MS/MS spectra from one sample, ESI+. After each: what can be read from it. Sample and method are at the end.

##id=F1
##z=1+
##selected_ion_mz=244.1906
55.0547	8 C4H7+
71.0494	9 C4H7O+
81.0700	18 C6H9+
83.0856	18 C6H11+
95.0856	13 C7H11+
97.0649	8 C6H9O+
97.1013	29 C7H13+
99.0441	8 C5H7O2+
107.0857	16 C8H11+
121.1016	8 C9H13+
123.0807	8 C8H11O+
125.0963	27 C8H13O+
163.1482	16 C12H19+ loss of CH7NO3
180.1749	32 C12H22N+ loss of CH2O2 + H2O
189.1126	16
208.1698	11 C13H22NO+ loss of 2 H2O
226.1802	100 C13H24NO2+ loss of H2O
227.1841	15
Annotation: Ion C13H26NO3+, likely [M+H]+ of C13H25NO3; structure open. Elutes at 3.8 min.
Ranked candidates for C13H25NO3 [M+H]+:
13-amino-13-oxotridecanoic acid, NC(=O)CCCCCCCCCCCC(=O)O (in silico), p=21%
other, p=79%

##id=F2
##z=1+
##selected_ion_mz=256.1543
59.0496	5 C3H7O+
105.0335	51 C7H5O+
163.0753	100 C10H11O2+ loss of C3H11NO2
164.0788	13
Annotation: Ion C13H22NO4+, likely [M+NH4]+ of C13H18O4; structure open. Elutes at 3.8 min.
Ranked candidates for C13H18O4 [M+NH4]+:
1-(2-hydroxypropoxy)propan-2-yl benzoate, CC(O)COCC(C)OC(=O)c1ccccc1, p=13%
1-(1-hydroxypropan-2-yloxy)propan-2-yl benzoate, CC(CO)OCC(C)OC(=O)c1ccccc1, p=10%
2-(2-hydroxypropoxy)propyl benzoate, CC(O)COC(C)COC(=O)c1ccccc1, p=4%
2-(1-hydroxypropan-2-yloxy)propyl benzoate, CC(CO)OC(C)COC(=O)c1ccccc1, p=3%
other, p=70%

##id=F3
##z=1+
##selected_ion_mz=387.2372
55.0547	30 C4H7+
67.0545	13 C5H7+
79.0544	26 C6H7+
81.0700	17 C6H9+
83.0856	30 C6H11+
95.0855	12 C7H11+
97.1012	98 C7H13+
99.0440	14 C5H7O2+
107.0856	38 C8H11+
125.0963	100 C8H13O+
143.1069	14 C8H15O2+
153.0911	13 C9H13O2+
165.0911	12 C10H13O2+
171.1016	23 C9H15O3+
183.1019	18 C10H15O3+
189.1124	44 C9H17O4+
227.1276	20 C12H19O4+
387.2369	26 C20H35O7+ precursor
Annotation: Composition C20H35O7+; not identified further. Elutes at 3.9 min.

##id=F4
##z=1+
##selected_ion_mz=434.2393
81.0700	7 C6H9+
83.0856	20 C6H11+
95.0855	12 C7H11+
111.0805	15 C7H11O+
123.0806	32 C8H11O+
139.0756	6 C8H11O2+
141.0913	10 C8H13O2+
151.0756	8 C9H11O2+
157.0859	14 C8H13O3+
175.0966	18 C8H15O4+
187.0967	13 C9H15O4+
213.1123	100 C11H17O4+
214.1155	12
227.1275	9 C12H19O4+
231.1227	22 C11H19O5+
243.1230	12 C12H19O5+
399.2009	31 C20H31O8+ loss of H2O + NH3
400.2055	8
Annotation: Ion C20H36NO9+, likely [M+NH4]+ of C20H32O9; structure open. Elutes at 3.6 min.

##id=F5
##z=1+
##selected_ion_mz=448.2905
55.0546	4 C4H7+
81.0700	4 C6H9+
83.0856	8 C6H11+
97.1012	33 C7H13+
107.0856	9 C8H11+
125.0963	53 C8H13O+
135.0807	6 C9H11O+
143.1069	4 C8H15O2+
153.0910	6 C9H13O2+
171.1016	23 C9H15O3+
189.1124	50 C9H17O4+
227.1277	79 C12H19O4+
245.1383	100 C12H21O5+
397.2223	9
415.2325	21
Annotation: Ion C22H42NO8+, likely [M+NH4]+ of C22H38O8; structure open. Elutes at 4.0 min.

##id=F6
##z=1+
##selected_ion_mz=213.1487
55.0547	13 C4H7+
67.0546	64 C5H7+
69.0702	20 C5H9+
79.0544	23 C6H7+
81.0700	100 C6H9+
83.0856	29 C6H11+
91.0542	20 C7H7+
93.0699	59 C7H9+
95.0855	30 C7H11+
97.0648	18 C6H9O+
107.0856	34 C8H11+
111.0806	13 C7H11O+
121.1014	16 C9H13+ loss of C3H8O3
131.0858	16 C10H11+ loss of C2H10O3
133.1014	28 C10H13+ loss of C2H8O3
135.1171	27 C10H15+ loss of C2H6O3
149.1326	43 C11H17+ loss of CH2O2 + H2O
159.1168	24 C12H15+ loss of 3 H2O
Annotation: Composition C12H21O3+; not identified further. Elutes at 3.8 min.

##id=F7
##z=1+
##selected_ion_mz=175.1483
69.0702	6 C5H9+
81.0700	16 C6H9+ loss of C7H10
83.0857	3 C6H11+ loss of C7H8
91.0542	7 C7H7+ loss of C6H12
93.0699	6 C7H9+ loss of C6H10
95.0855	12 C7H11+ loss of C6H8
105.0700	14 C8H9+ loss of C5H10
106.9920	6
107.0856	9 C8H11+ loss of C5H8
119.0857	53 C9H11+ loss of C4H8
120.0891	5
121.1014	4 C9H13+ loss of C4H6
125.0028	6
133.1014	68 C10H13+ loss of C3H6
134.1047	8
147.1169	10 C11H15+ loss of C2H4
160.1246	3
175.1483	100 C13H19+ precursor
Annotation: Composition C13H19+; not identified further. Elutes at 3.7 min.
Ranked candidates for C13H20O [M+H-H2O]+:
2,5,5-trimethyl-1,3,6,7-tetrahydronaphthalen-2-ol, CC1(O)CC=C2C(=CCCC2(C)C)C1, p=12%
CC1=CC2=CC(O)CC(C)(C)C2CC1 (in silico), p=3%
other, p=85%

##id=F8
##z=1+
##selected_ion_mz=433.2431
55.0547	15 C4H7+
67.0545	13 C5H7+
83.0856	19 C6H11+
97.1012	64 C7H13+
107.0856	25 C8H11+
109.1013	13 C8H13+
125.0963	94 C8H13O+
135.0806	12 C9H11O+
171.1016	43 C9H15O3+
175.1119	11 C12H15O+
189.1124	78 C9H17O4+
227.1277	100 C12H19O4+
228.1312	13
235.1330	27 C14H19O3+
236.1364	17
245.1383	92 C12H21O5+
397.2218	11 C21H33O7+ loss of 2 H2O
415.2321	19 C21H35O8+ loss of H2O
Annotation: Ion formula probably C21H37O9+. Elutes at 4.0 min.

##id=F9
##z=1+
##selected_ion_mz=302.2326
71.0493	23 C4H7O+
85.0648	16 C5H9O+
95.0855	22 C7H11+
99.0441	100 C5H7O2+
107.0856	16 C8H11+
121.1013	19 C9H13+
125.0963	13 C8H13O+
127.1120	64 C8H15O+
139.1121	36 C9H15O+
155.1067	81 C9H15O2+
163.1119	17 C11H15O+
181.1225	26
227.1278	14
249.1845	21 C16H25O2+ loss of 2 H2O + NH3
261.1097	25
267.1590	21
267.1956	56 C16H27O3+ loss of H2O + NH3
268.1988	15
Annotation: Ion C16H32NO4+, likely [M+NH4]+ of C16H28O4; structure open. Elutes at 3.7 min.

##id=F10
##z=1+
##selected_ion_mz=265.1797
71.0494	30 C4H7O+
93.0700	16 C7H9+
95.0855	16 C7H11+
99.0441	20 C5H7O2+
107.0855	17 C8H11+
109.0649	21 C7H9O+
121.1013	17 C9H13+
123.0806	16 C8H11O+
125.0963	16 C8H13O+
127.1119	100 C8H15O+
133.1014	20 C10H13+
139.1121	15 C9H15O+
145.1013	16 C11H13+
155.1066	40 C9H15O2+
163.1117	19 C11H15O+
231.1385	16 C15H19O2+ loss of CH6O
249.1485	29 C15H21O3+ loss of CH4
265.1790	15 C16H25O3+ precursor
Annotation: Composition C16H25O3+; not identified further. Elutes at 3.8 min.

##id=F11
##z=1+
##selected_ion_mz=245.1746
55.0547	35 C4H7+
57.0340	19 C3H5O+
67.0545	19 C5H7+
71.0494	39 C4H7O+
83.0858	32 C6H11+
95.0856	26 C7H11+
97.1012	86 C7H13+
99.0442	20 C5H7O2+
99.0805	21 C6H11O+
107.0855	32 C8H11+
109.1012	34 C8H13+
124.0873	52
125.0964	100 C8H13O+
146.1543	18
149.1326	25 C11H17+ loss of C2H8O4
167.1431	86 C11H19O+ loss of C2H6O3
171.1017	22 C9H15O3+ loss of C4H10O
189.1125	69 C9H17O4+ loss of C4H8
Annotation: Ion C13H25O4+, likely [M+H]+ of C13H24O4; structure open. Elutes at 4.0 min.
Ranked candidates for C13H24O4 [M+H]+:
Brassylic acid, O=C(O)CCCCCCCCCCCC(=O)O, p=13%
11-acetyloxyundecanoic acid, CC(=O)OCCCCCCCCCCC(=O)O, p=3%
other, p=84%

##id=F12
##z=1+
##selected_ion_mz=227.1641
67.0546	22 C5H7+
71.0494	100 C4H7O+
81.0701	23 C6H9+
85.0648	25 C5H9O+
90.9767	67
95.0855	45 C7H11+
99.0441	76 C5H7O2+
99.0804	40 C6H11O+
107.0856	41 C8H11+
109.1013	83 C8H13+
113.0597	22 C6H9O2+
123.0806	29 C8H11O+
125.0963	26 C8H13O+
133.1014	23 C10H13+ loss of C3H10O3
149.1326	44 C11H17+ loss of C2H6O3
167.1431	80 C11H19O+ loss of C2H4O2
175.1118	23 C12H15O+ loss of CH8O2
193.1227	23 C12H17O2+ loss of CH6O
Annotation: Composition C13H23O3+; not identified further. Elutes at 3.9 min.

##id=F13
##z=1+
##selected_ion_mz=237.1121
59.0496	15 C3H7O+
105.0336	100 C7H5O+
106.0369	6
115.0755	6 C6H11O2+
163.0753	70 C10H11O2+ loss of C3H6O2
164.0788	6
Annotation: Ion C13H17O4+, likely [M+H]+ of C13H16O4; structure open. Class: Benzene and substituted derivatives. Elutes at 4.0 min.

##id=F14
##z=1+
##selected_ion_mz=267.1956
71.0494	31 C4H7O+
81.0700	36 C6H9+
93.0701	24 C7H9+
95.0856	40 C7H11+
99.0440	34 C5H7O2+
107.0857	32 C8H11+
119.0858	26 C9H11+
121.1013	44 C9H13+
123.0806	39 C8H11O+
125.0964	25 C8H13O+
127.1119	100 C8H15O+
137.0966	23 C9H13O+
139.1120	54 C9H15O+
145.1016	23 C11H13+
155.1067	73 C9H15O2+
163.1118	30 C11H15O+
165.1276	47 C11H17O+
181.1224	28 C11H17O2+ loss of C5H10O
Annotation: Composition C16H27O3+; not identified further. Co-elutes with F9, which gives this ion as a fragment: possibly formed in the source. Elutes at 3.7 min.

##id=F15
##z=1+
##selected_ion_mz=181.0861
79.0544	6 C6H7+
93.0699	10 C7H9+ loss of C3H4O3
95.0491	6 C6H7O+ loss of C4H6O2
99.0441	46 C5H7O2+ loss of C5H6O
107.0492	7 C7H7O+ loss of C3H6O2
107.0856	13 C8H11+ loss of C2H2O3
111.9684	5
113.9638	48
117.0700	6 C9H9+ loss of CH2O2 + H2O
121.0650	23 C8H9O+ loss of C2H4O2
131.9745	11
135.0806	100 C9H11O+ loss of CH2O2
136.0840	9
141.9588	11
159.9691	9
163.0753	48 C10H11O2+ loss of H2O
164.0790	5
181.0860	34 C10H13O3+ precursor
Annotation: Composition C10H13O3+; not identified further. Elutes at 3.7 min.

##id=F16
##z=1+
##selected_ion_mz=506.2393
85.0285	4 C4H5O2+
107.0491	6 C7H7O+
133.0650	7 C9H9O+
137.0600	11 C8H9O2+
161.0596	6 C10H9O2+
162.0677	6
185.0964	5 C13H13O+
235.0751	4 C16H11O2+
267.1015	4 C17H15O3+
277.1219	5 C19H17O2+
309.1483	100 C20H21O3+
310.1516	24
Annotation: Ion C26H36NO9+, likely [M+NH4]+ of C26H32O9; structure open. Elutes at 3.7 min.

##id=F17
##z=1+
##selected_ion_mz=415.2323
55.0547	30 C4H7+
67.0546	10 C5H7+
79.0544	11 C6H7+
81.0701	10 C6H9+
83.0856	25 C6H11+
93.0699	14 C7H9+
97.1012	93 C7H13+
99.0441	20 C5H7O2+
107.0855	23 C8H11+
125.0963	100 C8H13O+
126.0995	10
135.0806	18 C9H11O+
143.1069	10 C8H15O2+
153.0908	14 C9H13O2+
171.1018	15 C9H15O3+
189.1124	43 C9H17O4+
227.1277	46 C12H19O4+
415.2326	17 C21H35O8+ precursor
Annotation: Composition C21H35O8+; not identified further. Elutes at 4.0 min.

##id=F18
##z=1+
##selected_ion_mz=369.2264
81.0701	19 C6H9+
93.0699	23 C7H9+
95.0855	20 C7H11+
97.1012	34 C7H13+
99.0440	32 C5H7O2+
101.0598	22 C5H9O2+
107.0857	27 C8H11+
109.1013	20 C8H13+
123.0807	18 C8H11O+
125.0962	60 C8H13O+
135.0806	18 C9H11O+
153.0912	26 C9H13O2+
167.0705	18 C9H11O3+
189.1125	34 C9H17O4+
209.1174	100 C12H17O3+
335.1852	20 C19H27O5+ loss of CH6O
353.1959	35 C19H29O6+ loss of CH4
369.2256	89 C20H33O6+ precursor
Annotation: Composition C20H33O6+; not identified further. This ion alone may not settle the call. Elutes at 3.9 min.

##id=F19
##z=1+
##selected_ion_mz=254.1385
87.0441	8 C4H7O2+
97.0649	4 C6H9O+
105.0336	63 C7H5O+
106.0369	6
115.0755	15 C6H11O2+
149.0598	15 C9H9O2+
150.0631	4
163.0753	100 C10H11O2+ loss of C3H9NO2
164.0788	11
Annotation: Composition C13H20NO4+; not identified further. Elutes at 4.0 min.

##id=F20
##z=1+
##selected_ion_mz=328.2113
93.0699	22 C7H9+
95.0856	28 C7H11+
99.0440	27 C5H7O2+
109.0649	25 C7H9O+
121.1013	24 C9H13+
123.0804	27 C8H11O+
125.0599	40 C7H9O2+
125.0964	38 C8H13O+
149.0960	23 C10H13O+
151.0755	23 C9H11O2+
153.0912	29 C9H13O2+
167.1067	29 C10H15O2+
183.1016	27 C10H15O3+
195.1021	32 C11H15O3+
209.1177	39 C12H17O3+
275.1646	30 C17H23O3+ loss of 2 H2O + NH3
293.1748	100 C17H25O4+ loss of H2O + NH3
311.1857	26 C17H27O5+ loss of NH3
Annotation: Ion formula probably C17H30NO5+. Elutes at 4.0 min.

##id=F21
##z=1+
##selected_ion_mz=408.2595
55.0547	29 C4H7+
83.0856	80 C6H11+
97.1012	33 C7H13+
111.0806	38 C7H11O+
125.0963	54 C8H13O+
129.0911	20 C7H13O2+
157.0859	31 C8H13O3+
175.0967	44 C8H15O4+
189.1125	23 C9H17O4+
203.1281	36 C10H19O4+
213.1124	30 C11H17O4+
217.1435	39 C11H21O4+
227.1279	22
231.1226	48 C11H19O5+
245.1383	61 C12H21O5+
355.2112	23 C19H31O6+ loss of 2 H2O + NH3
373.2220	100 C19H33O7+ loss of H2O + NH3
374.2253	23
Annotation: Ion C19H38NO8+, likely [M+NH4]+ of C19H34O8; structure open. Elutes at 3.7 min.

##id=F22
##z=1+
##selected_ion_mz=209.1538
71.0494	40 C4H7O+
81.0700	17 C6H9+
85.0648	19 C5H9O+
93.0699	27 C7H9+
95.0855	19 C7H11+
99.0441	73 C5H7O2+
105.0700	15 C8H9+
107.0856	27 C8H11+
109.1014	19 C8H13+
119.0857	16 C9H11+ loss of C4H10O2
123.0806	100 C8H11O+ loss of C5H10O
133.1015	54 C10H13+ loss of C3H8O2
135.0807	22 C9H11O+ loss of C4H10O
149.0598	38
151.1119	60 C10H15O+ loss of C3H6O
153.0912	23 C9H13O2+ loss of C4H8
173.1327	22 C13H17+ loss of 2 H2O
209.1540	19 C13H21O2+ precursor
Annotation: Composition C13H21O2+; not identified further. Elutes at 3.9 min.

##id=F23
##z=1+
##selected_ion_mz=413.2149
74.0967	9
83.0493	6 C5H7O+
95.0855	7 C7H11+
99.0440	12 C5H7O2+
107.0856	9 C8H11+
109.0649	8 C7H9O+
111.0806	7 C7H11O+
119.0857	8 C9H11+
123.0806	7 C8H11O+
125.0599	7 C7H9O2+
125.0963	15 C8H13O+
135.0806	6 C9H11O+
143.1068	10 C8H15O2+
149.0963	7 C10H13O+
153.0910	7 C9H13O2+
209.1176	12 C12H17O3+
351.2163	6
413.2145	100 C19H34NaO8+ precursor
Annotation: Ion C19H34NaO8+, likely [M+Na]+ of C19H34O8; structure open. This ion alone may not settle the call. Elutes at 3.7 min.

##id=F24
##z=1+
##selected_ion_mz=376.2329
59.0496	29 C3H7O+
71.0494	36 C4H7O+
85.0648	8 C5H9O+
93.0699	11 C7H9+
95.0491	7 C6H7O+
95.0855	9 C7H11+
99.0441	100 C5H7O2+
101.0597	16 C5H9O2+
107.0856	16 C8H11+
109.0650	13 C7H9O+
109.1012	12 C8H13+
123.0805	12 C8H11O+
125.0963	13 C8H13O+
127.0756	8 C7H11O2+
135.0807	7 C9H11O+
149.0963	7 C10H13O+
153.0911	16 C9H13O2+
183.1018	8 C10H15O3+
Annotation: Ion C18H34NO7+, likely [M+NH4]+ of C18H30O7; structure open. Elutes at 3.8 min.

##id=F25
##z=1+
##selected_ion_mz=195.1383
55.0547	18 C4H7+
67.0545	57 C5H7+
69.0702	22 C5H9+
79.0544	29 C6H7+
81.0700	100 C6H9+
83.0856	19 C6H11+
91.0542	29 C7H7+
93.0699	59 C7H9+
95.0855	46 C7H11+
97.0648	17 C6H9O+ loss of C6H10O
107.0856	30 C8H11+ loss of C4H8O2
121.1013	18 C9H13+ loss of C3H6O2
133.1015	36 C10H13+ loss of C2H6O2
135.1171	47 C10H15+ loss of C2H4O2
149.1326	30 C11H17+ loss of CH2O2
159.1166	24 C12H15+ loss of 2 H2O
177.1274	20 C12H17O+ loss of H2O
195.1383	28 C12H19O2+ precursor
Annotation: Composition C12H19O2+; not identified further. Elutes at 3.9 min.

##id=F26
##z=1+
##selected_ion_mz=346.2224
81.0700	18 C6H9+
93.0699	8 C7H9+
95.0855	36 C7H11+
97.0648	40 C6H9O+
107.0856	9 C8H11+
109.1014	8 C8H13+
123.0806	100 C8H11O+
124.0839	8
125.0964	14 C8H13O+
141.0913	80 C8H13O2+
149.0599	12 C9H9O2+
151.1120	11 C10H15O+
155.1067	7 C9H15O2+
169.0863	7 C9H13O3+
181.0497	12 C9H9O4+
189.1125	9 C9H17O4+
311.1850	17 C17H27O5+ loss of H2O + NH3
329.1955	26 C17H29O6+ loss of NH3
Annotation: Ion C17H32NO6+, likely [M+NH4]+ of C17H28O6; structure open. Elutes at 4.0 min.

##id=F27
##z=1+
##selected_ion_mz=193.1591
81.0700	7 C6H9+
93.0699	20 C7H9+
95.0855	7 C7H11+ loss of C6H10O
105.0700	7 C8H9+ loss of C5H12O
107.0856	23 C8H11+ loss of C5H10O
119.0857	20 C9H11+ loss of C4H10O
123.1170	5 C9H15+ loss of C4H6O
133.1014	36 C10H13+ loss of C3H8O
135.0441	6
135.1170	100 C10H15+ loss of C3H6O
136.1205	11
137.0964	5 C9H13O+ loss of C4H8
175.1482	37 C13H19+ loss of H2O
176.1517	6
193.1591	17 C13H21O+ precursor
Annotation: Ion C13H21O+, likely [M+H]+ of C13H20O; structure open. Elutes at 3.7 min.
Ranked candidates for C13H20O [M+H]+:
Ionone, CC(=O)C=CC1C(C)=CCCC1(C)C, p=9%
1-(3-methyl-6-prop-1-en-2-ylcyclohex-2-en-1-yl)propan-2-one, C=C(C)C1CCC(C)=CC1CC(C)=O, p=5%
pseudoionone, CC(=O)C=CC=C(C)CCC=C(C)C, p=4%
other, p=82%

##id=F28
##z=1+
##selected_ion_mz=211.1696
71.0494	29 C4H7O+
81.0700	20 C6H9+
93.0699	19 C7H9+
95.0855	28 C7H11+
97.0648	12 C6H9O+
99.0441	75 C5H7O2+
105.0336	35
105.0700	12 C8H9+
107.0856	28 C8H11+
119.0857	33
125.0964	47 C8H13O+ loss of C5H10O
127.1120	12 C8H15O+ loss of C5H8O
133.1015	48 C10H13+ loss of C3H10O2
135.1171	100 C10H15+ loss of C3H8O2
141.0913	20 C8H13O2+ loss of C5H10
147.1171	20 C11H15+ loss of C2H8O2
149.0599	56
175.1484	48 C13H19+ loss of 2 H2O
Annotation: Ion C13H23O2+, likely [M+H]+ of C13H22O2; structure open. Elutes at 3.7 min.

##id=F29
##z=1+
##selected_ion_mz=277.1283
99.0440	6 C5H7O2+
105.0183	7 C3H5O4+
125.0963	4 C8H13O+
129.0184	12 C5H5O4+
133.0498	15 C5H9O4+
136.0759	5
157.0495	100 C7H9O4+
158.0529	8
Annotation: [M+H]+ of C12H20O7: Triethyl citrate, CCOC(=O)CC(O)(CC(=O)OCC)C(=O)OCC. Class: Carboxylic acids and derivatives. Elutes at 3.6 min.
Ranked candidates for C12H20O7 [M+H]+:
Triethyl citrate, CCOC(=O)CC(O)(CC(=O)OCC)C(=O)OCC, p=90%
other, p=10%

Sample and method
Organism: Homo sapiens
Acquired on: Q Exactive
Preparation in this study: Swab extracts dissolved in methanol:water (50:50); 5 ul injection; Q Exactive Thermo mass spectrometer, LC-MS/MS.
Study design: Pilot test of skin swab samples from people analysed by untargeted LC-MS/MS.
Extract: methanol:water (50:50)
Method: Q Exactive, LC-MS/MS
Material: skin swab
Title: CMI Loreal pilot swab samples test
MassIVE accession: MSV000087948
